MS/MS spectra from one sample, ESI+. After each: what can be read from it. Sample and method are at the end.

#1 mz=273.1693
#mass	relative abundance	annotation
71.0495	100	C4H7O+
219.1383	57	C14H19O2+ loss of 3 H2O
131.0856	49	C10H11+
149.0963	47	C10H13O+
121.1013	46	C9H13+
93.0700	41	C7H9+
105.0700	38	C8H9+
237.1487	35	C14H21O3+ loss of 2 H2O
107.0856	30	C8H11+
111.0442	29	C6H7O2+
129.0547	29	C6H9O3+
95.0857	29	C7H11+
255.1591	28	C14H23O4+ loss of H2O
101.0598	27	C5H9O2+
81.0701	26	C6H9+
79.0545	26	C6H7+
156.0115	25
173.1327	24	C13H17+
201.1277	24	C14H17O+ loss of H8O4
151.0756	24
133.0649	22	C9H9O+
123.0805	22	C8H11O+
Best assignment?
C14H25O5+; most likely C14H24O5 as [M+H]+. No structure assigned. Estimated probability 0.74. Retention 132 s.

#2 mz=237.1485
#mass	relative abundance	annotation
237.1483	100	precursor
219.1381	62	C14H19O2+ loss of H2O
159.1170	45	C12H15+ loss of C2H6O3
135.0805	40	C9H11O+
201.1275	34	C14H17O+ loss of 2 H2O
93.0700	32	C7H9+
173.1327	32	C13H17+ loss of CH2O2 + H2O
131.0856	29	C10H11+
81.0701	28	C6H9+
177.1275	26	C12H17O+ loss of C2H4O2
105.0700	26	C8H9+
163.0755	26	C10H11O2+ loss of C4H10O
107.0856	26	C8H11+
191.1432	25	C13H19O+ loss of CH2O2
85.0650	25	C5H9O+
117.0700	25	C9H9+
133.0649	25	C9H9O+
219.1024	25
119.0856	23	C9H11+
121.0648	23	C8H9O+
95.0856	22	C7H11+
183.1170	22	C14H15+ loss of 3 H2O
What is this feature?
Composition C14H21O3+; not identified further. Estimated probability 1.00. Possibly an in-source product of scan 1. Retention 133 s.

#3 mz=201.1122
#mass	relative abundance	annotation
155.1068	100	C9H15O2+ loss of CH2O2
137.0962	81	C9H13O+ loss of CH2O2 + H2O
95.0856	76	C7H11+
109.1013	39	C8H13+ loss of C2H4O4
119.0856	36	C9H11+ loss of CH6O4
57.0340	34	C3H5O+
141.0546	23	C7H9O3+ loss of C3H8O
79.0545	22	C6H7+
85.0286	19	C4H5O2+
165.0912	19	C10H13O2+ loss of 2 H2O
59.0496	18	C3H7O+
93.0700	18	C7H9+
81.0701	17	C6H9+
67.0546	15	C5H7+
183.1015	14	C10H15O3+ loss of H2O
83.0493	13	C5H7O+
97.0649	12	C6H9O+
107.0856	11	C8H11+ loss of C2H6O4
71.0495	10	C4H7O+
111.0805	9	C7H11O+ loss of C3H6O3
147.0805	9	C10H11O+ loss of 3 H2O
123.0805	9	C8H11O+ loss of C2H6O3
Best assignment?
Composition C10H17O4+; not identified further. Estimated probability 1.00. Retention 133 s.

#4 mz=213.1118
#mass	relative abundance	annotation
213.1122	100	precursor
83.0857	54	C6H11+
135.1169	40	C10H15+ loss of CH2O4
175.0967	29	C8H15O4+ loss of C3H2
111.0805	27	C7H11O+
93.0700	25	C7H9+
149.0963	25	C10H13O+ loss of CH2O2 + H2O
157.0861	19	C8H13O3+ loss of C3H4O
177.0911	16	C11H13O2+ loss of 2 H2O
107.0856	15	C8H11+
95.0856	14	C7H11+
55.0548	13	C4H7+
177.1275	13
195.1382	13
149.1327	12
121.1012	11	C9H13+ loss of C2H4O4
121.0649	11	C8H9O+ loss of C3H8O3
131.0856	10	C10H11+ loss of CH6O4
195.1014	10	C11H15O3+ loss of H2O
79.0545	10	C6H7+
135.0806	10	C9H11O+ loss of C2H6O3
139.0754	10	C8H11O2+ loss of C3H6O2
Best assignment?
Composition C11H17O4+; not identified further. Estimated probability 0.99. Retention 133 s.

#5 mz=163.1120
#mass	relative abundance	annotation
105.0336	100	C7H5O+ loss of C4H10
163.1119	91	precursor
122.0271	50
79.0545	47	C6H7+ loss of C5H8O
135.1169	46	C10H15+ loss of CO
93.0700	40	C7H9+ loss of C4H6O
118.0652	38
145.1013	37	C11H13+ loss of H2O
117.0699	34	C9H9+ loss of C2H6O
107.0856	32	C8H11+ loss of C3H4O
119.0856	32	C9H11+ loss of C2H4O
135.0805	27	C9H11O+ loss of C2H4
91.0543	25	C7H7+ loss of C4H8O
122.0600	23
121.1012	22	C9H13+ loss of C2H2O
106.0369	21
76.0219	20
67.0547	18	C5H7+ loss of C6H8O
107.0493	17	C7H7O+ loss of C4H8
132.0445	14
81.0701	12	C6H9+ loss of C5H6O
105.0699	11	C8H9+ loss of C3H6O
Identity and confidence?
Composition C11H15O+; not identified further. Estimated probability 1.00. Retention 133 s.

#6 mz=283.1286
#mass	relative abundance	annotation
109.0649	100	C7H9O+
137.0598	78	C8H9O2+
130.0500	67	C5H8NO3+
154.0864	23	C8H12NO2+
84.0446	21	C4H6NO+
129.0659	13	C5H9N2O2+
147.0765	10	C5H11N2O3+
220.0971	5
57.0340	4	C3H5O+
83.0606	4	C4H7N2+
101.0710	4	C4H9N2O+
What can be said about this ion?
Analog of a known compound (CC=CC=CC(=O)NC(CCC(N)=O)C(=O)O); mass difference +42.0106, +C2H2O. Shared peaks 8, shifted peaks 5. Ion C13H19N2O5+, neutral C13H18N2O5. The link is tentative. Retention 134 s.

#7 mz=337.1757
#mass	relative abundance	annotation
337.1758	100	precursor
85.0286	96	C4H5O2+
148.0758	81	C9H10NO+
176.0707	69	C10H10NO2+
94.0652	54	C6H8N+
278.1021	20	C14H16NO5+ loss of C3H9N
60.0813	19	C3H10N+
194.0812	13	C10H12NO3+
185.0445	11	C8H9O5+
144.1020	9	C7H14NO2+
130.0652	9	C9H8N+
100.0758	7	C5H10NO+
Identity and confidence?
C17H25N2O5+; most likely C17H24N2O5 as [M+H]+. No structure assigned. Estimated probability 0.90. Retention 134 s.
Possible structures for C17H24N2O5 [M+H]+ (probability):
  C[N+](C)(C)CC(CC(=O)[O-])OC(=O)CCC(=O)Nc1ccccc1 (in silico) (22%)
  other (78%)

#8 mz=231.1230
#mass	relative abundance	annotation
83.0858	100	C6H11+
175.0967	70	C8H15O4+ loss of C3H4O
111.0806	49	C7H11O+
231.1227	41	precursor
213.1123	37	C11H17O4+ loss of H2O
157.0862	28	C8H13O3+ loss of C3H6O2
55.0548	17	C4H7+
69.0703	15	C5H9+
129.0911	12	C7H13O2+
95.0856	11	C7H11+
93.0700	11	C7H9+
57.0340	11	C3H5O+
139.0755	9	C8H11O2+ loss of C3H8O3
81.0701	9	C6H9+
135.1169	8	C10H15+ loss of CH4O5
107.0856	7	C8H11+
195.1382	7
97.0649	7	C6H9O+
67.0546	7	C5H7+
121.0648	6	C8H9O+
184.1698	6
149.1325	6
What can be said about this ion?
C11H19O5+; most likely C11H18O5 as [M+H]+. No structure assigned. Estimated probability 0.87. Retention 135 s.
Possible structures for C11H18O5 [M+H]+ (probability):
  8-(oxiran-2-ylmethoxy)-8-oxooctanoic acid, O=C(O)CCCCCCC(=O)OCC1CO1 (28%)
  other (72%)

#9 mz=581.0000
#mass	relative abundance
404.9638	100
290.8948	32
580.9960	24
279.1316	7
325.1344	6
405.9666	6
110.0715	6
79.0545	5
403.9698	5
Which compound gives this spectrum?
No confident match or formula. Retention 136 s.

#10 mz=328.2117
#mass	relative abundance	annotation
328.2119	100	precursor
85.0286	88	C4H5O2+
107.0857	34	C8H11+
149.0963	32	C10H13O+
121.1013	22	C9H13+
60.0813	20	C3H10N+
167.1069	19	C10H15O2+
81.0701	13	C6H9+
123.1169	9	C9H15+
93.0700	9	C7H9+
125.0962	8	C8H13O+
131.0856	8	C10H11+
79.0545	8	C6H7+
109.0649	7	C7H9O+
144.1021	7	C7H14NO2+
139.1118	5	C9H15O+
251.1278	5	C14H19O4+ loss of C3H11NO
Best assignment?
Lipid: CAR 10:2;O (C17H29NO5, [M+H]+). Retention 136 s.

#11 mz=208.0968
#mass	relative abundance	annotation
91.0543	100	C7H7+
90.0551	95	C3H8NO2+
120.0809	19	C8H10N+ loss of C3H4O3
191.1068	14
148.0754	13	C9H10NO+ loss of C2H4O2
163.1119	11
149.0963	7	C10H13O+ loss of CHNO2
147.1170	7
161.0963	6
147.0806	6	C10H11O+ loss of CH3NO2
190.0501	6
145.1013	6
105.0336	5	C7H5O+
119.0856	5	C9H11+ loss of C2H3NO3
166.0863	5	C9H12NO2+ loss of C2H2O
179.1068	5
105.0700	5	C8H9+
162.0902	5
Best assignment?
C11H14NO3+; most likely C11H13NO3 as [M+H]+. No structure assigned. Estimated probability 0.98. Retention 136 s.
Possible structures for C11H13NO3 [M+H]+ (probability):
  phenylacetylalanine, CC(NC(=O)Cc1ccccc1)C(=O)O (20%)
  other (80%)

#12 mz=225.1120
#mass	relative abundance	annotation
179.1067	100	C11H15O2+ loss of CH2O2
161.0963	66	C11H13O+ loss of CH2O2 + H2O
207.1016	50	C12H15O3+ loss of H2O
225.1102	46	precursor
109.0649	40	C7H9O+
189.0911	33	C12H13O2+ loss of 2 H2O
119.0856	32	C9H11+
147.0805	28	C10H11O+ loss of C2H6O3
133.1012	20	C10H13+ loss of C2H4O4
105.0699	17	C8H9+
165.0911	17	C10H13O2+ loss of C2H4O2
91.0543	12	C7H7+
143.0856	10	C11H11+ loss of CH6O4
93.0700	10	C7H9+
107.0492	9	C7H7O+
95.0492	9	C6H7O+
81.0701	9	C6H9+
79.0545	9	C6H7+
95.0856	8	C7H11+
107.0856	8	C8H11+
137.0961	8	C9H13O+ loss of C3H4O3
123.0804	7	C8H11O+
What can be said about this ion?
Composition C12H17O4+; not identified further. Estimated probability 1.00. Retention 139 s.

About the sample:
Organism: Homo sapiens
Instrument: Q Exactive
Preparation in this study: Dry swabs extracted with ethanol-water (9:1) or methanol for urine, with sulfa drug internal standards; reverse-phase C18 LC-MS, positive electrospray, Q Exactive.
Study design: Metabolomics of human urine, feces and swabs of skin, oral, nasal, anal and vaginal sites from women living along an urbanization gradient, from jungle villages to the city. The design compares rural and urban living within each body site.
This injection: extract: methanol; method: C18 positive ESI, Q Exactive; clinical group: healthy; material: urine
Study: Amerindians UrbanizationGradient
Keywords: feces, urine, skin, urban
Repository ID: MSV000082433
